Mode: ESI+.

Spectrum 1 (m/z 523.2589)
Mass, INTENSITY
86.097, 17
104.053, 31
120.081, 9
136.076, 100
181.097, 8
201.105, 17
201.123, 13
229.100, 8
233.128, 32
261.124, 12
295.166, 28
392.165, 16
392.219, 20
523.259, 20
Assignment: Fragment formulas: 233.128 C13H17N2O2+, 136.076 C8H10NO+, 104.053 C4H10NS+. C25H39N4O6S+; most likely C25H38N4O6S as [M+H]+. No structure assigned. Confidence 0.99. Retention time: 4.5 min.

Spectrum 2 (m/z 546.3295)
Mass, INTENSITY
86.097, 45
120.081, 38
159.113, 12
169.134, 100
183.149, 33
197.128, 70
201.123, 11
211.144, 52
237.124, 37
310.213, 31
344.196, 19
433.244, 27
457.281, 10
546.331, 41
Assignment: Fragment formulas: 197.128 C10H17N2O2+, 169.134 C9H17N2O+. C28H44N5O6+; most likely C28H43N5O6 as [M+H]+. No structure assigned. Class: Polypeptides. Confidence 0.99. Retention time: 4.4 min.

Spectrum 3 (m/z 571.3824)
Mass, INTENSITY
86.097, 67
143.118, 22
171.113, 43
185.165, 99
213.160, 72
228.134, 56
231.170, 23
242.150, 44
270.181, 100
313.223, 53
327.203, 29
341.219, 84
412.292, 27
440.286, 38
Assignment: Fragments: 270.181 C13H24N3O3+, 185.165 C10H21N2O+. C27H51N6O7+; most likely C27H50N6O7 as [M+H]+. No structure assigned. Class: Carboxylic acids and derivatives. Confidence 0.99. Retention time: 4.4 min.

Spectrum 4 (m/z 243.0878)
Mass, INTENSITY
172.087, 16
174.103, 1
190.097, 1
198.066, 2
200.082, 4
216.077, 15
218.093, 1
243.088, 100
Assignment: The precursor loses CHN (hydrogen cyanide) to 216.077. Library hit: lumichrome; C12H10N4O2; [M+H]+; Cc1cc2nc3nc(O)nc(O)c3nc2cc1C. Belongs to Organoheterocyclic compounds > Pteridines and derivatives. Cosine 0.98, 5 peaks. Retention time: 4.4 min.

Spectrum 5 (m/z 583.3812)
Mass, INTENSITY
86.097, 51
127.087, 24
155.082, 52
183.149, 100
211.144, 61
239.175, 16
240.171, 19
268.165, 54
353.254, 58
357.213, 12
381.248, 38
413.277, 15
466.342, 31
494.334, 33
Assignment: Peaks explained: 268.165 C13H22N3O3+, 211.144 C11H19N2O2+, 183.149 C10H19N2O+. C28H51N6O7+; most likely C28H50N6O7 as [M+H]+. No structure assigned. Class: Polypeptides. Confidence 0.99. Retention time: 4.5 min.

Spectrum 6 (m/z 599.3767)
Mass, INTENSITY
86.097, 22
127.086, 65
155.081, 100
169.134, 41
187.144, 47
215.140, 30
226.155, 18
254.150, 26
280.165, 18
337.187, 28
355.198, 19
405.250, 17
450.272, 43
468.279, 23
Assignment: Main product ions: 450.272 C22H36N5O5+, 187.144 C9H19N2O2+, 155.081 C7H11N2O2+, 127.086 C6H11N2O+. C28H51N6O8+; most likely C28H50N6O8 as [M+H]+. No structure assigned. Class: Polypeptides. Confidence 0.97. Retention time: 4.5 min.

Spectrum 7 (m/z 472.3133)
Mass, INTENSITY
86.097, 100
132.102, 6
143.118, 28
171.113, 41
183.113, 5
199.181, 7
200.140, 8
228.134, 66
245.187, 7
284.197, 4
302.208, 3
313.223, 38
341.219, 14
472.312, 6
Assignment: Assigned ions: 228.134 C10H18N3O3+, 171.113 C8H15N2O2+, 86.097 C5H12N+. C22H42N5O6+; most likely C22H41N5O6 as [M+H]+. No structure assigned. Confidence 0.96. Retention time: 4.5 min.

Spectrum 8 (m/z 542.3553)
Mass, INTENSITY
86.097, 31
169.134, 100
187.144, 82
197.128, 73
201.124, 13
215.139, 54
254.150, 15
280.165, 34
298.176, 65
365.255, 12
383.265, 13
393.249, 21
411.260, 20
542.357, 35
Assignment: Main product ions: 298.176 C14H24N3O4+, 280.165 C14H22N3O3+, 215.139 C10H19N2O3+, 197.128 C10H17N2O2+, 187.144 C9H19N2O2+, 169.134 C9H17N2O+. C26H48N5O7+; most likely C26H47N5O7 as [M+H]+. No structure assigned. Confidence 0.94. Retention time: 4.4 min.

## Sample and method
Source: Escherichia coli
MS platform: Q Exactive
Preparation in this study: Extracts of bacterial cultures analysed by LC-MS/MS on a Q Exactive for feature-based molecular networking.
Strain: Nissle
Dataset: LC-MS viewer Example Data E. coli Nissel
